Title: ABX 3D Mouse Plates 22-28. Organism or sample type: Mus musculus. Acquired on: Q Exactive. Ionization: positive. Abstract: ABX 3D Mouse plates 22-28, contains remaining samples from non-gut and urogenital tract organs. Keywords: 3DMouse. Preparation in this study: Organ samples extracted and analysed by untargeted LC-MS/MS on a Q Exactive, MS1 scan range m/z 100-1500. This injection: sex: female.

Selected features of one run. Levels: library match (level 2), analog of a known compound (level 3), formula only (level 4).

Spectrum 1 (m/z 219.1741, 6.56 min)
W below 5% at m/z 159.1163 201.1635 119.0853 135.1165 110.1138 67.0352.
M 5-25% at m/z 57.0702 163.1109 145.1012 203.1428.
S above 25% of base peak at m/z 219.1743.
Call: The ion is C15H23O+.
Annotated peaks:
57.0702 = C4H9+
119.0853 = C9H11+
135.1165 = C10H15+ (C5H8O lost)
145.1012 = C11H13+ (C4H10O lost)
159.1163 = C12H15+ (C3H8O lost)
163.1109 = C11H15O+ (C4H8 lost)
201.1635 = C15H21+ (H2O lost)
203.1428 = C14H19O+ (CH4 lost)
219.1743 = C15H23O+ (precursor)

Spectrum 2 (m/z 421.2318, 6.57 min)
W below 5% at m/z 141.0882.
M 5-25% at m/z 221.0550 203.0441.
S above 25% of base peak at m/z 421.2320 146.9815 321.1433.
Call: C18H39NaO7P+; most likely C18H39O7P as [M+Na]+. No structure assigned.
Annotated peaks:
141.0882 = C6H14NaO2+
146.9815 = C2H5NaO4P+
203.0441 = C6H13NaO4P+
221.0550 = C6H15NaO5P+
321.1433 = C12H27NaO6P+
421.2320 = C18H39NaO7P+ (precursor)
Ranked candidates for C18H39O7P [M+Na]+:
17% Tri(butoxyethyl)phosphate, CCCCOCCOP(=O)(OCCOCCCC)OCCOCCCC
83% something else

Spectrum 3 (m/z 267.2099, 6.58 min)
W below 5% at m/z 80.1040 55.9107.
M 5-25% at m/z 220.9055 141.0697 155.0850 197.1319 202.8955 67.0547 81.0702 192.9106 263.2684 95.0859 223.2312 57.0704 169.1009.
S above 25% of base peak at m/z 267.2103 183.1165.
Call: The ion is C20H27+.
Annotated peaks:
57.0704 = C4H9+
67.0547 = C5H7+
81.0702 = C6H9+
95.0859 = C7H11+
141.0697 = C11H9+
155.0850 = C12H11+
169.1009 = C13H13+ (C7H14 lost)
183.1165 = C14H15+ (C6H12 lost)
197.1319 = C15H17+ (C5H10 lost)
267.2103 = C20H27+ (precursor)

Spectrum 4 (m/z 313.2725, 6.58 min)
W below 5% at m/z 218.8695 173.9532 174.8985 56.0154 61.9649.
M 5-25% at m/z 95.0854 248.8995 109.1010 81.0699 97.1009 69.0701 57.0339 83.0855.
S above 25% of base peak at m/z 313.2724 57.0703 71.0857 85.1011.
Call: The ion is C19H37O3+.
Annotated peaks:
57.0339 = C3H5O+
57.0703 = C4H9+
69.0701 = C5H9+
71.0857 = C5H11+
81.0699 = C6H9+
83.0855 = C6H11+
85.1011 = C6H13+
95.0854 = C7H11+
97.1009 = C7H13+
109.1010 = C8H13+
313.2724 = C19H37O3+ (precursor)

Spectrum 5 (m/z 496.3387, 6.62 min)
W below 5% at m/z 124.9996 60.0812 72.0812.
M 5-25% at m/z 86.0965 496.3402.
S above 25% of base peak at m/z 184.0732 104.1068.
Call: [M+H]+ of LPC 16:0, C24H50NO7P (rule-based lipid annotation).
Annotated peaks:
60.0812 = C3H10N+
86.0965 = C5H12N+
104.1068 = C5H14NO+
124.9996 = C2H6O4P+
184.0732 = C5H15NO4P+
496.3402 = C24H51NO7P+ (precursor)

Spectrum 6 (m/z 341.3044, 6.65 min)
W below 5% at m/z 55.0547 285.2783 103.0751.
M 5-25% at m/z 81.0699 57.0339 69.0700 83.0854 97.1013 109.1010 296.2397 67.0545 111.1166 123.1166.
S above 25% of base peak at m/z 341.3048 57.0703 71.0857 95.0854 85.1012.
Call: The ion is C21H41O3+. Likely class: Glycerolipids. Possibly formed in the source.
Annotated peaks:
55.0547 = C4H7+
57.0339 = C3H5O+
57.0703 = C4H9+
67.0545 = C5H7+
69.0700 = C5H9+
71.0857 = C5H11+
81.0699 = C6H9+
83.0854 = C6H11+
85.1012 = C6H13+
95.0854 = C7H11+
97.1013 = C7H13+
103.0751 = C5H11O2+
109.1010 = C8H13+
111.1166 = C8H15+
123.1166 = C9H15+
285.2783 = C18H37O2+ (C3H4O lost)
341.3048 = C21H41O3+ (precursor)

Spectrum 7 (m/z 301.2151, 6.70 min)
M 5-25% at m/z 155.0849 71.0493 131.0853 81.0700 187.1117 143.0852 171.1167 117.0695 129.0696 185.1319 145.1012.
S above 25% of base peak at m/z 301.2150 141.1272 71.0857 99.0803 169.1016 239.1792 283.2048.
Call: The ion is C20H29O2+.
Annotated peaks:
71.0493 = C4H7O+
71.0857 = C5H11+
81.0700 = C6H9+
99.0803 = C6H11O+
117.0695 = C9H9+
129.0696 = C10H9+
131.0853 = C10H11+
141.1272 = C9H17O+
143.0852 = C11H11+
145.1012 = C11H13+
155.0849 = C12H11+
169.1016 = C13H13+
171.1167 = C13H15+
185.1319 = C14H17+
187.1117 = C13H15O+
239.1792 = C18H23+ (C2H6O2 lost)
283.2048 = C20H27O+ (H2O lost)
301.2150 = C20H29O2+ (precursor)

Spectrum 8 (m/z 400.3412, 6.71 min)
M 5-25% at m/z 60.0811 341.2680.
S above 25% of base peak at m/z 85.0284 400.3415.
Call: The ion is C23H46NO4+. Likely class: Fatty Acyls.
Annotated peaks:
60.0811 = C3H10N+
85.0284 = C4H5O2+
341.2680 = C20H37O4+ (C3H9N lost)
400.3415 = C23H46NO4+ (precursor)

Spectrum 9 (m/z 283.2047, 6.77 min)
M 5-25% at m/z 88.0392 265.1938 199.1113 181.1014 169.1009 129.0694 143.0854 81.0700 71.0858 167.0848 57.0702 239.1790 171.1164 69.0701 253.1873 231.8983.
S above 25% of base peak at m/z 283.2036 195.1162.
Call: The ion is C20H27O+.
Annotated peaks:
57.0702 = C4H9+
69.0701 = C5H9+
71.0858 = C5H11+
81.0700 = C6H9+
129.0694 = C10H9+
143.0854 = C11H11+
167.0848 = C13H11+
169.1009 = C13H13+
171.1164 = C13H15+
181.1014 = C14H13+
195.1162 = C15H15+ (C5H12O lost)
199.1113 = C14H15O+ (C6H12 lost)
239.1790 = C18H23+ (C2H4O lost)
265.1938 = C20H25+ (H2O lost)
283.2036 = C20H27O+ (precursor)

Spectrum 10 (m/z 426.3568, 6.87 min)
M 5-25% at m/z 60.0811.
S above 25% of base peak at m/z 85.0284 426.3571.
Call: The ion is C25H48NO4+.
Annotated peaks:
60.0811 = C3H10N+
85.0284 = C4H5O2+
426.3571 = C25H48NO4+ (precursor)

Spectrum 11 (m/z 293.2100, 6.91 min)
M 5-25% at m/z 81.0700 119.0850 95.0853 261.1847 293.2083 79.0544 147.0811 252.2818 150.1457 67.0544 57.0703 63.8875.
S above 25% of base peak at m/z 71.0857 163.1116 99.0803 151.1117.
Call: The ion is C18H29O3+.
Annotated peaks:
57.0703 = C4H9+
67.0544 = C5H7+
71.0857 = C5H11+
79.0544 = C6H7+
81.0700 = C6H9+
95.0853 = C7H11+
99.0803 = C6H11O+
119.0850 = C9H11+
147.0811 = C10H11O+
151.1117 = C10H15O+
163.1116 = C11H15O+
261.1847 = C17H25O2+ (CH4O lost)
293.2083 = C18H29O3+ (precursor)

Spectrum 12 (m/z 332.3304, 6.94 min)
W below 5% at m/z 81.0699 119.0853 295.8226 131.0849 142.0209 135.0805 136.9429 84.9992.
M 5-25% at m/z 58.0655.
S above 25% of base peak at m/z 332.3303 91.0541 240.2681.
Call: [M]+ of C23H42N: Benzyl-dimethyl-tetradecylammonium, CCCCCCCCCCCCCC[N+](C)(C)Cc1ccccc1, or an isomer much like it.
Annotated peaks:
58.0655 = C3H8N+
81.0699 = C6H9+
91.0541 = C7H7+
119.0853 = C9H11+
131.0849 = C10H11+
240.2681 = C16H34N+ (C7H8 lost)
332.3303 = C23H42N+ (precursor)
Ranked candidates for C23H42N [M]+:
95% Benzyl-dimethyl-tetradecylammonium, CCCCCCCCCCCCCC[N+](C)(C)Cc1ccccc1
5% something else

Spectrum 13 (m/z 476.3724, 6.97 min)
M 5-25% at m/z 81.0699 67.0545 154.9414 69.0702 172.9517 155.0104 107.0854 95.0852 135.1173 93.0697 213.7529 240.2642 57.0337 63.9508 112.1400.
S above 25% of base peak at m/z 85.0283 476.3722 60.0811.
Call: The ion is C29H50NO4+. Likely class: Fatty Acyls.
Annotated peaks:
57.0337 = C3H5O+
60.0811 = C3H10N+
67.0545 = C5H7+
69.0702 = C5H9+
81.0699 = C6H9+
85.0283 = C4H5O2+
93.0697 = C7H9+
95.0852 = C7H11+
107.0854 = C8H11+
135.1173 = C10H15+
476.3722 = C29H50NO4+ (precursor)

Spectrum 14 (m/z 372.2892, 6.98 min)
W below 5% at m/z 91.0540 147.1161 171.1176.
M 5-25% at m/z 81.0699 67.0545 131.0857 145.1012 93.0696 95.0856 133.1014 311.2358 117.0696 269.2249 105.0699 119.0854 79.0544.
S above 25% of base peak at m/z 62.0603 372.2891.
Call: NAE 22:6, C24H37NO2, [M+H]+; N-acylethanolamine by its class-specific fragments.
Annotated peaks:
62.0603 = C2H8NO+
67.0545 = C5H7+
79.0544 = C6H7+
81.0699 = C6H9+
91.0540 = C7H7+
93.0696 = C7H9+
95.0856 = C7H11+
105.0699 = C8H9+
117.0696 = C9H9+
119.0854 = C9H11+
131.0857 = C10H11+
133.1014 = C10H13+
145.1012 = C11H13+
147.1161 = C11H15+
311.2358 = C22H31O+ (C2H7NO lost)
372.2891 = C24H38NO2+ (precursor)

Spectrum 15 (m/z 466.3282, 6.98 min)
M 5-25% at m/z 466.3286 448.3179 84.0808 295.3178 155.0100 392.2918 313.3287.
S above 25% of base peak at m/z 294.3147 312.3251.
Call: C23H49NO6P+; most likely C23H48NO6P as [M+H]+. No structure assigned. Likely class: Glycerophospholipids.
Annotated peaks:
84.0808 = C5H10N+
155.0100 = C3H8O5P+
294.3147 = C20H40N+
312.3251 = C20H42NO+
392.2918 = C20H43NO4P+ (C3H6O2 lost)
448.3179 = C23H47NO5P+ (H2O lost)
466.3286 = C23H49NO6P+ (precursor)

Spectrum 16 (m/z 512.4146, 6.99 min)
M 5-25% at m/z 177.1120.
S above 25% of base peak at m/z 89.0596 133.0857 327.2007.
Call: C26H58NO8+; most likely C26H54O8 as [M+NH4]+. No structure assigned. Likely class: Organooxygen compounds.
Annotated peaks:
89.0596 = C4H9O2+
133.0857 = C6H13O3+
177.1120 = C8H17O4+
327.2007 = C14H31O8+
Ranked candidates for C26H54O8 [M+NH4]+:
30% Dodecylheptaglycol, CCCCCCCCCCCCOCCOCCOCCOCCOCCOCCOCCO
5% CCCCCCCCCCC(C)OCCOCCOCCOCCOCCOCCOCCO (in silico)
65% something else

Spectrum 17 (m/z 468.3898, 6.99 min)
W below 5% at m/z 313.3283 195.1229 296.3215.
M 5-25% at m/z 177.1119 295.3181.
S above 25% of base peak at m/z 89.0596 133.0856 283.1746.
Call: C24H54NO7+; most likely C24H50O7 as [M+NH4]+. No structure assigned.
Annotated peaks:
283.1746 = C12H27O7+
Ranked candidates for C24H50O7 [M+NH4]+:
15% Hexaethylene glycol monododecyl ether, CCCCCCCCCCCCOCCOCCOCCOCCOCCOCCO
5% CCCCCCCCCCC(C)OCCOCCOCCOCCOCCOCCO (in silico)
4% CCCCCCCC(CCCC)OCCOCCOCCOCCOCCOCCO
76% something else

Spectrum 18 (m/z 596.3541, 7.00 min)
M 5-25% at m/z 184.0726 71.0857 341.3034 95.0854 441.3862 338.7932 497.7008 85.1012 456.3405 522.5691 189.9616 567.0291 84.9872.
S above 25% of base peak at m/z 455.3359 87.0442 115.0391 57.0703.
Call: The ion is C28H55NO10P+. Likely class: Glycerophospholipids.
Annotated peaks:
57.0703 = C4H9+
71.0857 = C5H11+
85.1012 = C6H13+
87.0442 = C4H7O2+
95.0854 = C7H11+
115.0391 = C5H7O3+
184.0726 = C5H15NO4P+
341.3034 = C21H41O3+
455.3359 = C26H47O6+

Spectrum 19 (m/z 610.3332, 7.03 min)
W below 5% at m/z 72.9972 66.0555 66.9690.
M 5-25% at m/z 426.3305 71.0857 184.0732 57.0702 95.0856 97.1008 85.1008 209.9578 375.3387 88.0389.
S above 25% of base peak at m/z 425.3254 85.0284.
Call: The ion is C28H53NO11P+. Likely class: Glycerophospholipids.
Annotated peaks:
57.0702 = C4H9+
71.0857 = C5H11+
85.0284 = C4H5O2+
85.1008 = C6H13+
88.0389 = C3H6NO2+
95.0856 = C7H11+
97.1008 = C7H13+
184.0732 = C5H15NO4P+
425.3254 = C25H45O5+

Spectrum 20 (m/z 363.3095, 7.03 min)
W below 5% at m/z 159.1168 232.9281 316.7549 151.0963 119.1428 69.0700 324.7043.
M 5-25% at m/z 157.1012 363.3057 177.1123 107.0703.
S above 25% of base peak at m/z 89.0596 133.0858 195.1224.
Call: C20H43O5+; most likely C20H42O5 as [M+H]+. No structure assigned.
Annotated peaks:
107.0703 = C4H11O3+
195.1224 = C8H19O5+
363.3057 = C20H43O5+ (precursor)
Ranked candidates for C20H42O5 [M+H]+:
30% 3,6,9,12-Tetraoxatetracosan-1-ol, CCCCCCCCCCCCOCCOCCOCCOCCO
8% 2-[2-[2-(2-dodecan-2-yloxyethoxy)ethoxy]ethoxy]ethanol, CCCCCCCCCCC(C)OCCOCCOCCOCCO
62% something else

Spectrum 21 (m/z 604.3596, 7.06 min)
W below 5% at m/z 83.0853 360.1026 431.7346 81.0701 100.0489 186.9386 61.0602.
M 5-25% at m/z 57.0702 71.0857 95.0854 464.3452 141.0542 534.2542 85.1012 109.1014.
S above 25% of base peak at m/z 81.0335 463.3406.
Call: The ion is C30H55NO9P+.
Annotated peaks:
57.0702 = C4H9+
71.0857 = C5H11+
81.0335 = C5H5O+
81.0701 = C6H9+
83.0853 = C6H11+
85.1012 = C6H13+
95.0854 = C7H11+
109.1014 = C8H13+
141.0542 = C7H9O3+
463.3406 = C28H47O5+

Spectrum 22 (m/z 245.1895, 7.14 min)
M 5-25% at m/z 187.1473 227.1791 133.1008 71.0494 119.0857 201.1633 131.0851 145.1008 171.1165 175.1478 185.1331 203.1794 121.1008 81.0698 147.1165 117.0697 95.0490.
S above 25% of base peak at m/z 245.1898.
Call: The ion is C17H25O+.
Annotated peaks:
71.0494 = C4H7O+
81.0698 = C6H9+
95.0490 = C6H7O+
117.0697 = C9H9+
119.0857 = C9H11+
121.1008 = C9H13+
131.0851 = C10H11+
133.1008 = C10H13+
145.1008 = C11H13+
147.1165 = C11H15+ (C6H10O lost)
171.1165 = C13H15+ (C4H10O lost)
175.1478 = C13H19+ (C4H6O lost)
185.1331 = C14H17+ (C3H8O lost)
187.1473 = C14H19+ (C3H6O lost)
201.1633 = C15H21+ (C2H4O lost)
203.1794 = C15H23+ (C2H2O lost)
227.1791 = C17H23+ (H2O lost)
245.1898 = C17H25O+ (precursor)

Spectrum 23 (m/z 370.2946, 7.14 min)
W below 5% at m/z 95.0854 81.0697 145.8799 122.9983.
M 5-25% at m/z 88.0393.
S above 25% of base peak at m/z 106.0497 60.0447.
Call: The ion is C21H40NO4+.
Annotated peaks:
60.0447 = C2H6NO+
88.0393 = C3H6NO2+
95.0854 = C7H11+
106.0497 = C3H8NO3+

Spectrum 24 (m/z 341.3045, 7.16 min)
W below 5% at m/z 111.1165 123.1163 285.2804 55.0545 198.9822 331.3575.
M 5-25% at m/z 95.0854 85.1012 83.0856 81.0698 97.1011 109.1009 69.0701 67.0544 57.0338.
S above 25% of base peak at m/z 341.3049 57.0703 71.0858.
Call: The ion is C21H41O3+.
Annotated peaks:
55.0545 = C4H7+
57.0338 = C3H5O+
57.0703 = C4H9+
67.0544 = C5H7+
69.0701 = C5H9+
71.0858 = C5H11+
81.0698 = C6H9+
83.0856 = C6H11+
85.1012 = C6H13+
95.0854 = C7H11+
97.1011 = C7H13+
109.1009 = C8H13+
111.1165 = C8H15+
123.1163 = C9H15+
341.3049 = C21H41O3+ (precursor)

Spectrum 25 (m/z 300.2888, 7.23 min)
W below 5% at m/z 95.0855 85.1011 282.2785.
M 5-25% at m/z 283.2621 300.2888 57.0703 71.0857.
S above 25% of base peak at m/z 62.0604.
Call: Level 2: Palmitoylethanolamide | C18H37NO2 | [M+H]+ | CCCCCCCCCCCCCCCC(=O)NCCO The spectrum does not place double bonds or branches.
Annotated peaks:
57.0703 = C4H9+
62.0604 = C2H8NO+
71.0857 = C5H11+
85.1011 = C6H13+
95.0855 = C7H11+
282.2785 = C18H36NO+ (H2O lost)
283.2621 = C18H35O2+ (NH3 lost)
300.2888 = C18H38NO2+ (precursor)

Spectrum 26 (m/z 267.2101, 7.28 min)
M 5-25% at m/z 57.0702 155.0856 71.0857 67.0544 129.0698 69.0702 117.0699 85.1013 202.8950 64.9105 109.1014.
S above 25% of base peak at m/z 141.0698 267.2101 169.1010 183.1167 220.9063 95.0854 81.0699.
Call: The ion is C20H27+.
Annotated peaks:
57.0702 = C4H9+
67.0544 = C5H7+
69.0702 = C5H9+
71.0857 = C5H11+
81.0699 = C6H9+
85.1013 = C6H13+
95.0854 = C7H11+
109.1014 = C8H13+
117.0699 = C9H9+
129.0698 = C10H9+
141.0698 = C11H9+
155.0856 = C12H11+
169.1010 = C13H13+ (C7H14 lost)
183.1167 = C14H15+ (C6H12 lost)
267.2101 = C20H27+ (precursor)

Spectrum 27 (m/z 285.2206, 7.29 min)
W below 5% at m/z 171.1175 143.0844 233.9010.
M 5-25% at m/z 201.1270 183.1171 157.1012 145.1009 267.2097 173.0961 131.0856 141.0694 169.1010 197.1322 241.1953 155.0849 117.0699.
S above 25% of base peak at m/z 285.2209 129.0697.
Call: The ion is C20H29O+.
Annotated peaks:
117.0699 = C9H9+
129.0697 = C10H9+
131.0856 = C10H11+
141.0694 = C11H9+
143.0844 = C11H11+
145.1009 = C11H13+
155.0849 = C12H11+
157.1012 = C12H13+
169.1010 = C13H13+
171.1175 = C13H15+
173.0961 = C12H13O+
183.1171 = C14H15+
197.1322 = C15H17+ (C5H12O lost)
201.1270 = C14H17O+ (C6H12 lost)
241.1953 = C18H25+ (C2H4O lost)
267.2097 = C20H27+ (H2O lost)
285.2209 = C20H29O+ (precursor)

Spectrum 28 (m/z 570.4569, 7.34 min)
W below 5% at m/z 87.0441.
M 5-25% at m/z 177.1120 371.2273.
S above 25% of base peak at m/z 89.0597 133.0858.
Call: C29H64NO9+; most likely C29H60O9 as [M+NH4]+. No structure assigned.
Annotated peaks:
89.0597 = C4H9O2+
133.0858 = C6H13O3+
177.1120 = C8H17O4+
371.2273 = C16H35O9+
Ranked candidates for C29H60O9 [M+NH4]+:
26% CCCCCCCCCCCC(C)OCCOCCOCCOCCOCCOCCOCCOCCO
14% CCCCCCCCCCCCCOCCOCCOCCOCCOCCOCCOCCOCCO
4% CCCCCCCCCCC(CC)OCCOCCOCCOCCOCCOCCOCCOCCO (in silico)
3% CCCCCCC(CCCCCC)OCCOCCOCCOCCOCCOCCOCCOCCO (in silico)
53% something else

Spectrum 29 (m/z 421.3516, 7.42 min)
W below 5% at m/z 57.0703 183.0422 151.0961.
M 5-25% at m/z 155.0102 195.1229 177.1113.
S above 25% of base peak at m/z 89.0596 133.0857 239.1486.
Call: C23H49O6+; most likely C23H48O6 as [M+H]+. No structure assigned. Likely class: Organooxygen compounds.
Annotated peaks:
57.0703 = C4H9+
195.1229 = C8H19O5+
239.1486 = C10H23O6+
Ranked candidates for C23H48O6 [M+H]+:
12% 2-[2-[2-[2-(2-tridecoxyethoxy)ethoxy]ethoxy]ethoxy]ethanol, CCCCCCCCCCCCCOCCOCCOCCOCCOCCO
3% CCCCCCCCCCCC(C)OCCOCCOCCOCCOCCO (in silico)
85% something else
